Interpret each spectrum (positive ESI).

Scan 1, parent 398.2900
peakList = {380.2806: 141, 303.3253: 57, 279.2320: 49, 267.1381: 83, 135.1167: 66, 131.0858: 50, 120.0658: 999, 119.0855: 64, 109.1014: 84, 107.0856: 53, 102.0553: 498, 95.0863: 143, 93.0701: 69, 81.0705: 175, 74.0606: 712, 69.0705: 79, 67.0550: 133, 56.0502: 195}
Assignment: Main product ions: 120.0658 C4H10NO3+, 102.0553 C4H8NO2+, 74.0606 C3H8NO+. Level 3: related to FA 16:1 amide of homoserine, with +C2H2O (+42.0106 Da). Likely C22H39NO5, observed as [M+H]+. The scaffold is a hypothesis. tR 278 s.

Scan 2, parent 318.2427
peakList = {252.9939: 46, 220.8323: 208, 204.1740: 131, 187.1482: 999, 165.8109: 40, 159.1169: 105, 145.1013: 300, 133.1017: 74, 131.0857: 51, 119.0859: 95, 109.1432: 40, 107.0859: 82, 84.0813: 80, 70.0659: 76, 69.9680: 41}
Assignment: Main product ions: 187.1482 C14H19+, 159.1169 C12H15+, 145.1013 C11H13+, 119.0859 C9H11+. The ion is C20H32NO2+. tR 344 s.

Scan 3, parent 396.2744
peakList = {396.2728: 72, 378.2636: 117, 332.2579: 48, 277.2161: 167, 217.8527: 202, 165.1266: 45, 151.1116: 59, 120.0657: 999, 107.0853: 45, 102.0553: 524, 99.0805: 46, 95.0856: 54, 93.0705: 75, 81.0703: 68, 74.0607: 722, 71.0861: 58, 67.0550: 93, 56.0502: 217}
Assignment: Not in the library, but it fragments like FA 18:3 amide of threonine offset by +15.9949 = +O. Likely C22H37NO5, observed as [M+H]+. Probably an extra oxygen (hydroxylated or oxidized form); the site is not known. The link is tentative. tR 288 s.

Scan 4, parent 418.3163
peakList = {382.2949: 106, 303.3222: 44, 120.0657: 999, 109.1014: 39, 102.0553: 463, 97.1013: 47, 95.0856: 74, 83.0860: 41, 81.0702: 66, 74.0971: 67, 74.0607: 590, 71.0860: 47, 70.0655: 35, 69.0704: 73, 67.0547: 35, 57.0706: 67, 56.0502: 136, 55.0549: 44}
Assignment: Fragment formulas: 120.0657 C4H10NO3+, 74.0607 C3H8NO+. C22H44NO6+; most likely C22H43NO6 as [M+H]+. No structure assigned. Class: Carboxylic acids and derivatives. tR 295 s.
Candidates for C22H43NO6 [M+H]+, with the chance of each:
2-(9,10-dihydroxyoctadecanoylamino)-3-hydroxybutanoic acid, CCCCCCCCC(O)C(O)CCCCCCCC(=O)NC(C(=O)O)C(C)O: 0.46
other: 0.54

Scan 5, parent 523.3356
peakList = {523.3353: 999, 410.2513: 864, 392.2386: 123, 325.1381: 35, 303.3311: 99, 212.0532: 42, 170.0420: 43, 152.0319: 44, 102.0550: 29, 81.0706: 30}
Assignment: C26H48N2NaO7+; most likely C26H48N2O7 as [M+Na]+. No structure assigned. Class: Carboxylic acids and derivatives. tR 341 s.

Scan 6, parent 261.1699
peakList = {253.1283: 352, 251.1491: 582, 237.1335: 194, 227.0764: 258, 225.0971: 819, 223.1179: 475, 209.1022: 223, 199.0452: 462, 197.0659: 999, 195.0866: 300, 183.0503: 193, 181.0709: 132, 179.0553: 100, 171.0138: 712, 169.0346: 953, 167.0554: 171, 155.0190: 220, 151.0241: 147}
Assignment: Unassigned. tR 347 s.

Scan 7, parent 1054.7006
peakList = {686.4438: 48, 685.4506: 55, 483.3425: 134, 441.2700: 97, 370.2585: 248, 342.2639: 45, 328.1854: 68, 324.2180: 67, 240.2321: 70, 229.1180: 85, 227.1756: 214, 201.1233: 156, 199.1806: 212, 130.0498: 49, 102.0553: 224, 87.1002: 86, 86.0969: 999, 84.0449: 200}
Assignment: Fragment formulas: 102.0553 C4H8NO2+, 86.0969 C5H12N+. The ion is C53H96N7O14+. tR 365 s.

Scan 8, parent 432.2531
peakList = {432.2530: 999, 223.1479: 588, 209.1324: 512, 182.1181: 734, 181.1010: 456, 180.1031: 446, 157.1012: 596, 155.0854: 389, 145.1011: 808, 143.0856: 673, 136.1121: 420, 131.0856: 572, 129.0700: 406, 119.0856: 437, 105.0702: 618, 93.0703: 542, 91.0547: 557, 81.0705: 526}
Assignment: The ion is C28H34NO3+. tR 319 s.

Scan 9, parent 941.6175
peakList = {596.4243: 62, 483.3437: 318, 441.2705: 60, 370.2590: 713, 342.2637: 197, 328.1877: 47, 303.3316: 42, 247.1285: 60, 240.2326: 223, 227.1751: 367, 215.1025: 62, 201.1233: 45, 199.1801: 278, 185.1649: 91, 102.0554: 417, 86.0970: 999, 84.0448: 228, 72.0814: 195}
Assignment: C47H85N6O13+; most likely C47H84N6O13 as [M+H]+. No structure assigned. tR 354 s.

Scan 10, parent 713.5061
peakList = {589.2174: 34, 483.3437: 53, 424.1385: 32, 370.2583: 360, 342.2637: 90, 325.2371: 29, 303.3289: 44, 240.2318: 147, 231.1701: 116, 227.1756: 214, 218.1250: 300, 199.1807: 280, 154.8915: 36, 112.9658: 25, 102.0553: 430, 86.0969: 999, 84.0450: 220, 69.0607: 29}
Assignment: C37H69N4O9+; most likely C37H68N4O9 as [M+H]+. No structure assigned. tR 353 s.
Candidates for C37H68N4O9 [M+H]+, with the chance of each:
Gageotetrin C, CCC(C)CC(C)CCCCC(O)CC(=O)NC(CCC(=O)O)C(=O)NC(CC(C)C)C(=O)NC(CC(C)C)C(=O)NC(CC(C)C)C(=O)O: 0.06
CCC(C)CC(C)CCCCCC(O)CC(=O)NC(CCC(=O)O)C(=O)NC(CC(C)C)C(=O)NC(CC(C)C)C(=O)NC(C(=O)O)C(C)C (in silico): 0.04
CCC(C)CCCCCCCCC(O)CC(=O)NC(CCC(=O)O)C(=O)NC(CC(C)C)C(=O)NC(CC(C)C)C(=O)NC(C(=O)O)C(C)C (in silico): 0.03
other: 0.87

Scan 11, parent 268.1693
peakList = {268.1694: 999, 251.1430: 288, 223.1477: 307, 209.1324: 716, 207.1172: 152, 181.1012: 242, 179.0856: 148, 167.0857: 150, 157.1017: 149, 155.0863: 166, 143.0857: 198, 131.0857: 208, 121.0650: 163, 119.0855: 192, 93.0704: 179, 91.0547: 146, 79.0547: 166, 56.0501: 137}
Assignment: The ion is C18H22NO+. tR 309 s.

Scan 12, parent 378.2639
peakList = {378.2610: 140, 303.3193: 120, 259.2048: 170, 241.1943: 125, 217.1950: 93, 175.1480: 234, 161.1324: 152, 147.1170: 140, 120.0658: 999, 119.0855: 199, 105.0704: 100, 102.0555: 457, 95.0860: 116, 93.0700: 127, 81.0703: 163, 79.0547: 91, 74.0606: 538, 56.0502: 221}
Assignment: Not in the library, but it fragments like FA 20:4 amide of threonine offset by -28.0313 = -C2H4. So [M+H]+ of C22H35NO4. Reads as C2H4 fewer (chain two carbons shorter). The formula is firmer than the structure. tR 289 s.

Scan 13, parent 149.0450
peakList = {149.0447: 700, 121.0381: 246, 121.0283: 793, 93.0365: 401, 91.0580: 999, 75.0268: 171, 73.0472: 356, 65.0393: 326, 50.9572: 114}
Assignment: No annotation. tR 339 s.

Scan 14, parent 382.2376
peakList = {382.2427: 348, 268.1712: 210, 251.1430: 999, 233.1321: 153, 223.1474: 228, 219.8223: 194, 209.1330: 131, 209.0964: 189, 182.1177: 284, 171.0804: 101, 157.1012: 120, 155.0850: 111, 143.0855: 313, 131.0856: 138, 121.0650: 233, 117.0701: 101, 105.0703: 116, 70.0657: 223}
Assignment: The ion is C24H32NO3+. tR 278 s.

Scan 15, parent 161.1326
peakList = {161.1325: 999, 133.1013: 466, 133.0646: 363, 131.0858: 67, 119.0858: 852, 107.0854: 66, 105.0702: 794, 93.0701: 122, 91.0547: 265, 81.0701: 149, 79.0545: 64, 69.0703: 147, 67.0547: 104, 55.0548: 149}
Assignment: The ion is C12H17+. tR 332 s.

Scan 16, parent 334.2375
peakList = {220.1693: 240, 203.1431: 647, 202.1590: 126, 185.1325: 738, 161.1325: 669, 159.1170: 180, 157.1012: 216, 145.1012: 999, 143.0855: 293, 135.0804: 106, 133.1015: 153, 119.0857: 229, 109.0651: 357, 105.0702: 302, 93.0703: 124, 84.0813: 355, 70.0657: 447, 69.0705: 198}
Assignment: Fragment formulas: 185.1325 C14H17+, 161.1325 C12H17+, 145.1012 C11H13+. The ion is C20H32NO3+. tR 290 s.

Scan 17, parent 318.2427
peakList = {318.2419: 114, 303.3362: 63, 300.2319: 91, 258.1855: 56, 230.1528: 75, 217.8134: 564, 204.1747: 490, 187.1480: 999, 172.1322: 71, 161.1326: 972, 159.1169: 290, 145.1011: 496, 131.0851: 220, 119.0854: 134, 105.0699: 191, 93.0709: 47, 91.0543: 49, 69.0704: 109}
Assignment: The ion is C20H32NO2+. tR 300 s.

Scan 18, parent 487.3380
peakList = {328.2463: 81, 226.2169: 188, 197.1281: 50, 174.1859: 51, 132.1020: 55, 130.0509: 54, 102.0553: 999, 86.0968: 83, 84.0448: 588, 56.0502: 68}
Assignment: Fragment formulas: 226.2169 C14H28NO+, 102.0553 C4H8NO2+, 84.0448 C4H6NO+. C25H47N2O7+; most likely C25H46N2O7 as [M+H]+. No structure assigned. tR 334 s.
Candidates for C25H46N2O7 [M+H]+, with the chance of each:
Gageotetrin A, CCC(C)CCCCCCCC(O)CC(=O)NC(CCC(=O)O)C(=O)NC(CC(C)C)C(=O)O: 0.13
CCCCCCCCCCCC(O)CC(=O)NC(CCC(=O)O)C(=O)NC(CC(C)C)C(=O)O (in silico): 0.06
CCCCCCCCCCCC(O)CC(=O)NC(CCC(=O)O)C(=O)NC(C(=O)O)C(C)CC (in silico): 0.03
other: 0.78

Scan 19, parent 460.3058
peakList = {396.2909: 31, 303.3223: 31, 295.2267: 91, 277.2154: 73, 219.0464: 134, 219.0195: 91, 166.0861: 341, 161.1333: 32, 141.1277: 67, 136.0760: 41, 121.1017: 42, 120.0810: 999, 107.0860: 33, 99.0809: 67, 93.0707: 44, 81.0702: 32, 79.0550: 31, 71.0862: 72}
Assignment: Peaks explained: 295.2267 C18H31O3+, 166.0861 C9H12NO2+, 120.0810 C8H10N+, 71.0862 C5H11+. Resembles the [M+H-H2O]+ spectrum of 3-hydroxyhexadecanoyl phenylalanine (CCCCCCCCCCCCCC(O)CC(=O)NC(Cc1ccccc1)C(=O)O, m/z 402.3003); the precursor differs by +C2H2O2. Ion formula C27H42NO5+. The scaffold is a hypothesis. tR 295 s.

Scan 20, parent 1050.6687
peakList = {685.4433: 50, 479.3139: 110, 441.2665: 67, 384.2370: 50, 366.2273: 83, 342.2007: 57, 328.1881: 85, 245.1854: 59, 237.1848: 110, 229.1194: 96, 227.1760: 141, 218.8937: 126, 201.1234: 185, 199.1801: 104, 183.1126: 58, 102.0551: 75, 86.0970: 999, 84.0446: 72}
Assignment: Fragments: 227.1760 C12H23N2O2+, 201.1234 C9H17N2O3+, 86.0970 C5H12N+. Level 3: related to the [M+H]+ ion of Surfactin A, CC(C)CCCCCCCC1CC(=O)NC(CCC(=O)O)C(=O)NC(CC(C)C)C(=O)NC(CC(C)C)C(=O)NC(C(C)C)C(=O)NC(CC(=O)O)C(=O)NC(CC(C)C)C(=O)NC(CC(C)C)C(=O)O1, with +C2H2O (+42.0106 Da). That gives C53H91N7O14 ([M+H]+). The formula is firmer than the structure. tR 366 s.

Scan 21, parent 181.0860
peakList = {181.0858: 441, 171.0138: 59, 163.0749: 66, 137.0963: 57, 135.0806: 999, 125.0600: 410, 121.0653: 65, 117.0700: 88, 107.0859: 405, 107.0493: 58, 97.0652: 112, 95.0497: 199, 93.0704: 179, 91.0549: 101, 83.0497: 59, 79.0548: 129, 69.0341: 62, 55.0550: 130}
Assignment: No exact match. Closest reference: 4-hydroxyphenylacetic acid, O=C(O)Cc1ccc(O)cc1 ([M+H]+ 153.0546), shifted by +28.0313 (+C2H4). Ion C10H13O3+, neutral C10H12O3. Treat the relationship as a lead only. tR 295 s.

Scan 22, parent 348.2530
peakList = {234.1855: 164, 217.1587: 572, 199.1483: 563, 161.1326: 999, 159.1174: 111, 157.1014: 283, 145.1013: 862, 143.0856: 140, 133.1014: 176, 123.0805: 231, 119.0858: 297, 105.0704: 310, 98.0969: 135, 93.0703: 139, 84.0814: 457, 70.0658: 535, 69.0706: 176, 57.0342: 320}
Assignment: The ion is C21H34NO3+. tR 315 s.

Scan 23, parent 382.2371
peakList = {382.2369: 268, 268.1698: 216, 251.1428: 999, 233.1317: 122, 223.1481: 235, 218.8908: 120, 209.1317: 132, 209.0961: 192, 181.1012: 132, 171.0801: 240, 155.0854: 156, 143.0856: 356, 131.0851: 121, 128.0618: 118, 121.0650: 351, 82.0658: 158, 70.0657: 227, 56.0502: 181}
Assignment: The ion is C24H32NO3+. tR 309 s.

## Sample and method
Listed for the study as a whole: Botrytis cinerea, Bacillus subtilis
Mass spectrometer: Q Exactive HF
Study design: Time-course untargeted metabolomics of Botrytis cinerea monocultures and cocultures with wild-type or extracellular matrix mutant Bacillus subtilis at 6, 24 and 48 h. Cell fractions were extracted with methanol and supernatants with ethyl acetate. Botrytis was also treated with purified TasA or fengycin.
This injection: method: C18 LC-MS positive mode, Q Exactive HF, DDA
Project: Botrytis-Bacillus - Interaction
MassIVE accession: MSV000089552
